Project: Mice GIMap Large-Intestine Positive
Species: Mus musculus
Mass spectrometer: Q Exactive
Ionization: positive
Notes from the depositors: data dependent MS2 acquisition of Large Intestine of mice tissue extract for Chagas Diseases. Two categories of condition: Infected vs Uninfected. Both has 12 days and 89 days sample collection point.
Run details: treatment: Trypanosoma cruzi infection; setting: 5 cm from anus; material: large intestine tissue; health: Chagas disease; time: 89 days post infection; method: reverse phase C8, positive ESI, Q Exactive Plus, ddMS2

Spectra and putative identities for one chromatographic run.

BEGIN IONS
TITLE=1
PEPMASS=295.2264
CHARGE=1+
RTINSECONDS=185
53.039 10 C4H5+
55.055 24 C4H7+
67.054 45 C5H7+
69.070 30 C5H9+
71.086 20 C5H11+
79.054 30 C6H7+
81.034 27 C5H5O+
81.070 51 C6H9+
83.049 15 C5H7O+
83.086 11 C6H11+
91.054 25 C7H7+
93.070 41 C7H9+
95.049 22 C6H7O+
95.086 27 C7H11+
105.070 39 C8H9+ (loss of C10H22O3)
107.086 28 C8H11+ (loss of C10H20O3)
109.101 19 C8H13+ (loss of C10H18O3)
119.085 12 C9H11+ (loss of C9H20O3)
121.101 14 C9H13+ (loss of C9H18O3)
131.086 12 C10H11+ (loss of C8H20O3)
133.102 11 C10H13+ (loss of C8H18O3)
135.117 16 C10H15+ (loss of C8H16O3)
147.117 12 C11H15+ (loss of C7H16O3)
151.112 26 C10H15O+ (loss of C8H16O2)
161.133 12 C12H17+ (loss of C6H14O3)
179.143 22 C12H19O+ (loss of C6H12O2)
277.217 100 C18H29O2+ (loss of H2O)
295.227 12 C18H31O3+ (precursor)
END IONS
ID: Composition C18H31O3+; not identified further.

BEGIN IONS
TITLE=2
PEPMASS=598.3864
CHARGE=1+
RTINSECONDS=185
60.081 16 C3H10N+
71.073 7
86.096 52 C5H12N+
98.984 4 H4O4P+
104.107 76 C5H14NO+
125.000 31 C2H6O4P+
184.073 100 C5H15NO4P+
580.376 3
598.387 14 C32H57NO7P+ (precursor)
END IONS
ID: LPC 24:5, C32H56NO7P, [M+H]+; lysophosphatidylcholine by its class-specific fragments. The chain is known only by its carbons and double bonds.

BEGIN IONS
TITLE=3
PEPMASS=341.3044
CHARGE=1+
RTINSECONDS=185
53.003 2 C3HO+
55.055 5 C4H7+
57.034 8 C3H5O+
57.070 37 C4H9+
67.054 7 C5H7+
69.070 6 C5H9+
71.086 22 C5H11+
79.054 1
81.070 9 C6H9+
83.085 5 C6H11+
85.101 11 C6H13+
89.060 1
95.085 13 C7H11+
97.101 4 C7H13+
103.075 1
109.101 5 C8H13+
111.117 2 C8H15+
123.117 2 C9H15+
267.268 1
285.278 1
341.305 100 C21H41O3+ (precursor)
END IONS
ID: Composition C21H41O3+; not identified further. Likely class: Glycerolipids.

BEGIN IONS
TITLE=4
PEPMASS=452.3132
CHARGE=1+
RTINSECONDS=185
55.054 9 C4H7+
56.049 6 C3H6N+
57.069 5 C4H9+
58.065 5 C3H8N+
60.080 3
67.054 5 C5H7+
69.069 9 C5H9+
81.069 4 C6H9+
83.086 7 C6H11+
84.081 25 C5H10N+
85.028 26 C4H5O2+
95.086 4
97.101 4
98.096 4
98.984 7 H4O4P+
109.100 2
142.026 2
155.010 10 C3H8O5P+
198.052 3
280.300 100 C19H38N+ (loss of C3H9O6P)
298.310 54 C19H40NO+ (loss of C3H7O5P)
378.276 6 C19H41NO4P+ (loss of C3H6O2)
434.303 38 C22H45NO5P+ (loss of H2O)
452.315 76 C22H47NO6P+ (precursor)
END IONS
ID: [M+H]+ of LPE O-17:1, C22H46NO6P.

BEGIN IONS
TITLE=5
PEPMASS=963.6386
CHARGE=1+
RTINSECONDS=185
67.054 3
69.070 3
71.086 8 C5H11+
81.070 5 C6H9+
83.085 3
85.101 6 C6H13+
95.085 8 C7H11+
97.101 3
98.984 6 H4O4P+
109.101 3
155.010 5 C3H8O5P+
216.063 2
310.310 12 C20H40NO+
341.305 100 C21H41O3+
421.271 7
464.313 36 C23H47NO6P+
482.324 56 C23H49NO7P+
END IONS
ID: Composition C46H97N2O14P2+; not identified further. Likely class: Glycerophospholipids.

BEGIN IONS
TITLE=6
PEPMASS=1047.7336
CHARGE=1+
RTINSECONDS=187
86.096 61 C5H12N+
98.984 8 H4O4P+
104.106 100 C5H14NO+
124.999 32 C2H6O4P+
184.072 67 C5H15NO4P+
506.358 4
524.369 35
END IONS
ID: Composition C52H109N2O14P2+; not identified further. Likely class: Glycerophospholipids.

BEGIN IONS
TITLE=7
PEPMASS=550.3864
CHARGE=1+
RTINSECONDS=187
60.081 16 C3H10N+
71.073 6
86.096 51 C5H12N+
98.984 4 H4O4P+
104.107 85 C5H14NO+
125.000 31 C2H6O4P+
184.073 100 C5H15NO4P+
532.376 5 C28H55NO6P+ (loss of H2O)
550.387 23 C28H57NO7P+ (precursor)
END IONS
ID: Fragments are those of a lysophosphatidylcholine. Mass fits LPC 20:1, C28H56NO7P, as [M+H]+. The chain is known only by its carbons and double bonds.

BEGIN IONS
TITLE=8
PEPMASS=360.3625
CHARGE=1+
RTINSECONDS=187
58.065 30 C3H8N+
91.054 88 C7H7+
119.086 5 C9H11+
268.300 24 C18H38N+ (loss of C7H8)
360.363 100 C25H46N+ (precursor)
END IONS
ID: Cetalkonium, CCCCCCCCCCCCCCCC[N+](C)(C)Cc1ccccc1 or a close isomer (C25H46N, [M]+). Likely class: Benzene and substituted derivatives.
Ranked candidates for C25H46N [M]+: Cetalkonium, CCCCCCCCCCCCCCCC[N+](C)(C)Cc1ccccc1 0.97; not listed 0.03

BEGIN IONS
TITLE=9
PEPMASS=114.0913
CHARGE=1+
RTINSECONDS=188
55.055 1 C4H7+ (loss of C2H5NO)
67.054 1 C5H7+ (loss of CH5NO)
68.050 6 C4H6N+ (loss of C2H6O)
69.034 3 C4H5O+ (loss of C2H7N)
69.070 5 C5H9+ (loss of CH3NO)
70.037 1
71.032 1
71.086 1 C5H11+ (loss of HNCO)
72.044 2 C3H6NO+ (loss of C3H6)
72.081 1 C4H10N+ (loss of C2H2O)
79.054 6 C6H7+ (loss of H2O + NH3)
86.060 10 C4H8NO+ (loss of C2H4)
86.071 4
86.096 1 C5H12N+ (loss of CO)
96.044 1
96.081 4 C6H10N+ (loss of H2O)
97.011 1
97.065 2 C6H9O+ (loss of NH3)
104.082 1
112.076 1
114.091 100 C6H12NO+ (precursor)
END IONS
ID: Composition C6H12NO+; not identified further.

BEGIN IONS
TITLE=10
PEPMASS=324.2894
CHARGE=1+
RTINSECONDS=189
55.055 5 C4H7+
62.060 100 C2H8NO+
67.054 15 C5H7+
69.070 6 C5H9+
79.054 4
81.070 16 C6H9+
83.086 3
91.054 2
93.070 3
95.086 12 C7H11+
109.101 6 C8H13+
245.226 2
306.280 4
307.263 4 C20H35O2+ (loss of NH3)
324.290 24 C20H38NO2+ (precursor)
END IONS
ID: [M+H]+ of NAE 18:2, C20H37NO2.

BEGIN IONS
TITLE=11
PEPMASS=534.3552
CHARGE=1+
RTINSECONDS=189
55.055 16 C4H7+
57.034 5 C3H5O+
57.070 4 C4H9+
60.081 5 C3H10N+
62.060 40 C2H8NO+
67.054 35 C5H7+
69.070 17 C5H9+
79.054 7 C6H7+
81.070 35 C6H9+
83.086 10 C6H11+
86.096 18 C5H12N+
91.054 3
93.070 11 C7H9+
95.086 28 C7H11+
97.101 6 C7H13+
98.984 16 H4O4P+
104.107 29 C5H14NO+
107.086 7 C8H11+
109.101 11 C8H13+
121.101 7 C9H13+
125.000 10 C2H6O4P+
155.010 7 C3H8O5P+
184.074 8 C5H15NO4P+
216.063 4 C5H15NO6P+
319.299 7 C22H39O+
362.341 14 C24H44NO+ (loss of C3H9O6P)
393.336 100 C25H45O3+ (loss of C2H8NO4P)
516.345 6 C27H51NO6P+ (loss of H2O)
END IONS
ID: Composition C27H53NO7P+; not identified further. Likely class: Glycerophospholipids.

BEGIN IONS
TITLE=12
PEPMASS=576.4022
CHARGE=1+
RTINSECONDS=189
60.081 16 C3H10N+
67.054 2
71.073 7
81.070 2
86.096 53 C5H12N+
98.984 4 H4O4P+
104.107 87 C5H14NO+
125.000 31 C2H6O4P+
184.073 100 C5H15NO4P+
558.391 5 C30H57NO6P+ (loss of H2O)
576.402 19 C30H59NO7P+ (precursor)
END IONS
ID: LPC 22:2, C30H58NO7P, [M+H]+; lysophosphatidylcholine by its class-specific fragments. The chain is known only by its carbons and double bonds.

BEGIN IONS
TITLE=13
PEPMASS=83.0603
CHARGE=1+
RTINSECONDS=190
54.040 3
55.055 15
56.050 35 C3H6N+ (loss of HCN)
72.080 2
83.060 100 C4H7N2+ (precursor)
END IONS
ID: Composition C4H7N2+; not identified further.

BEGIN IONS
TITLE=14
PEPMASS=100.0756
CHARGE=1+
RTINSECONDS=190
53.039 1
55.018 2 C3H3O+ (loss of C2H7N)
55.055 37 C4H7+ (loss of CH3NO)
56.050 6 C3H6N+ (loss of C2H4O)
57.070 22 C4H9+ (loss of HNCO)
58.029 2 C2H4NO+ (loss of C3H6)
69.034 2 C4H5O+ (loss of CH5N)
72.045 3 C3H6NO+ (loss of C2H4)
72.081 5 C4H10N+ (loss of CO)
82.029 1
82.065 4 C5H8N+ (loss of H2O)
83.013 3
83.049 21 C5H7O+ (loss of NH3)
83.086 2
100.076 100 C5H10NO+ (precursor)
END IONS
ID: Composition C5H10NO+; not identified further.

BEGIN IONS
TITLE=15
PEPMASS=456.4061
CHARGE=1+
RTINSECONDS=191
57.034 2
57.070 2
60.081 10 C3H10N+
85.028 100 C4H5O2+
144.102 3
397.331 3
456.405 47 C27H54NO4+ (precursor)
END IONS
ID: CAR 20:0, C27H53NO4, [M+H]+; acylcarnitine by its class-specific fragments. Branching and the place of the chain on the backbone are not determined.

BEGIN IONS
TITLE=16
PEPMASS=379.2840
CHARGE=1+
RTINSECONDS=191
55.055 18 C4H7+
67.054 59 C5H7+
69.070 24 C5H9+
79.054 44 C6H7+
81.070 59 C6H9+
91.054 60 C7H7+
93.070 57 C7H9+
95.086 47 C7H11+
105.070 56 C8H9+
107.085 34 C8H11+
117.070 21 C9H9+
119.086 51 C9H11+
121.101 44 C9H13+
131.086 33 C10H11+
133.101 44 C10H13+
135.117 18 C10H15+
145.101 22 C11H13+
147.117 26 C11H15+
157.101 18 C12H13+
161.132 19 C12H17+
171.117 25 C13H15+
185.133 22 C14H17+ (loss of C9H22O4)
203.180 32 C15H23+ (loss of C8H16O4)
245.226 20 C18H29+ (loss of C5H10O4)
269.226 59 C20H29+ (loss of C3H10O4)
287.237 95 C20H31O+ (loss of C3H8O3)
361.274 18 C23H37O3+ (loss of H2O)
379.284 100 C23H39O4+ (precursor)
END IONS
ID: Composition C23H39O4+; not identified further. Likely class: Glycerolipids.

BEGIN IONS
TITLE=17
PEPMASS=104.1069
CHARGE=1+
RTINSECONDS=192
58.065 11 C3H8N+ (loss of C2H6O)
59.073 1
60.081 30 C3H10N+ (loss of C2H4O)
61.011 1
69.034 1
86.060 1
87.044 2
104.107 100 C5H14NO+ (precursor)
END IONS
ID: Composition C5H14NO+; not identified further. Likely class: Organonitrogen compounds. Possibly formed in the source.

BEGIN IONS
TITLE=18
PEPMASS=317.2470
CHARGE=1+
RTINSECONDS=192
55.055 15 C4H7+
67.054 34 C5H7+
69.070 14 C5H9+
79.054 20 C6H7+
81.070 30 C6H9+
91.054 60 C7H7+
93.070 23 C7H9+
95.086 21 C7H11+
105.070 49 C8H9+
107.085 10 C8H11+
117.070 35 C9H9+
119.086 25 C9H11+ (loss of C12H22O2)
129.070 28 C10H9+ (loss of C11H24O2)
131.086 46 C10H11+ (loss of C11H22O2)
133.101 15 C10H13+ (loss of C11H20O2)
141.070 18 C11H9+ (loss of C10H24O2)
143.086 12 C11H11+ (loss of C10H22O2)
145.101 30 C11H13+ (loss of C10H20O2)
157.101 13 C12H13+ (loss of C9H20O2)
159.117 15 C12H15+ (loss of C9H18O2)
169.101 20 C13H13+ (loss of C8H20O2)
173.132 12 C13H17+ (loss of C8H16O2)
183.117 20
201.127 15 C14H17O+ (loss of C7H16O)
243.211 14 C18H27+ (loss of C3H6O2)
267.211 24 C20H27+ (loss of CH6O2)
285.221 42 C20H29O+ (loss of CH4O)
317.247 100 C21H33O2+ (precursor)
END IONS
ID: Composition C21H33O2+; not identified further.

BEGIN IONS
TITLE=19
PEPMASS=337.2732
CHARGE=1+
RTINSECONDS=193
55.055 24 C4H7+
57.034 12 C3H5O+
57.070 7 C4H9+
67.054 53 C5H7+
69.070 25 C5H9+
79.054 11 C6H7+
81.070 54 C6H9+
83.086 14 C6H11+
91.054 9 C7H7+
93.070 14 C7H9+
95.086 42 C7H11+
97.065 3 C6H9O+
97.101 9 C7H13+
105.070 6 C8H9+
107.086 8 C8H11+
109.101 16 C8H13+
111.081 4 C7H11O+
119.086 6 C9H11+
121.101 7 C9H13+
123.117 7 C9H15+
133.101 7 C10H13+
135.117 4 C10H15+
137.132 3 C10H17+
147.117 4 C11H15+ (loss of C10H22O3)
149.096 7 C10H13O+ (loss of C11H24O2)
245.227 4 C18H29+ (loss of C3H8O3)
263.237 6 C18H31O+ (loss of C3H6O2)
337.274 100 C21H37O3+ (precursor)
END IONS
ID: Composition C21H37O3+; not identified further.

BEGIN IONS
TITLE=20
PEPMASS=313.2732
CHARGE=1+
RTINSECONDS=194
55.055 51 C4H7+
57.034 11 C3H5O+
57.070 48 C4H9+
67.054 43 C5H7+
69.070 64 C5H9+
71.086 25 C5H11+
79.054 12 C6H7+
81.070 60 C6H9+
83.085 48 C6H11+
85.101 13 C6H13+
91.054 10 C7H7+
93.070 19 C7H9+
95.085 59 C7H11+
97.101 43 C7H13+
105.070 10 C8H9+
107.086 16 C8H11+
109.101 32 C8H13+
111.117 14 C8H15+
119.086 10 C9H11+ (loss of C10H26O3)
121.101 20 C9H13+ (loss of C10H24O3)
123.117 14 C9H15+ (loss of C10H22O3)
133.101 12 C10H13+ (loss of C9H24O3)
135.117 15 C10H15+ (loss of C9H22O3)
149.133 14 C11H17+ (loss of C8H20O3)
163.148 10 C12H19+ (loss of C7H18O3)
245.226 19 C18H29+ (loss of CH8O3)
263.237 26 C18H31O+ (loss of CH6O2)
313.274 100 C19H37O3+ (precursor)
END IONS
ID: Composition C19H37O3+; not identified further. Likely class: Fatty Acyls. Possibly formed in the source.

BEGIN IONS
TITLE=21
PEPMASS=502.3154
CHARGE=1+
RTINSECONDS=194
55.055 5
57.034 5
57.070 12
67.054 5
69.034 5
69.070 6
79.054 7 C6H7+
81.070 8
83.049 2
85.028 5
85.065 7 C5H9O+
91.054 24 C7H7+
93.070 4
95.086 3
105.070 7 C8H9+
107.086 3
109.065 4 C7H9O+
111.080 8
127.075 7
133.101 100 C10H13+
147.080 3 C10H11O+
149.096 26 C10H13O+
153.091 9 C9H13O2+
171.102 15 C9H15O3+
189.112 14 C9H17O4+
337.201 3
361.273 5
485.290 3 C29H41O6+ (loss of NH3)
END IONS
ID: [M+NH4]+ of C29H40O6; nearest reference CCCc1ccc(C2OC(C(O)CO)C3OC(c4ccc(CCC)cc4)OC(CCC)C3O2)cc1, or a close isomer. Compound class: Benzenoids / Benzene and substituted derivatives.

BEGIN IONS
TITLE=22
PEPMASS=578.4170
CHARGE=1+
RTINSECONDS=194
60.081 18 C3H10N+
71.073 7
86.096 53 C5H12N+
98.984 4 H4O4P+
104.107 86 C5H14NO+
125.000 34 C2H6O4P+
184.073 100 C5H15NO4P+
560.407 4 C30H59NO6P+ (loss of H2O)
578.418 19 C30H61NO7P+ (precursor)
END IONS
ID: [M+H]+ of LPC 22:1, C30H60NO7P (rule-based lipid annotation). The chain is known only by its carbons and double bonds.
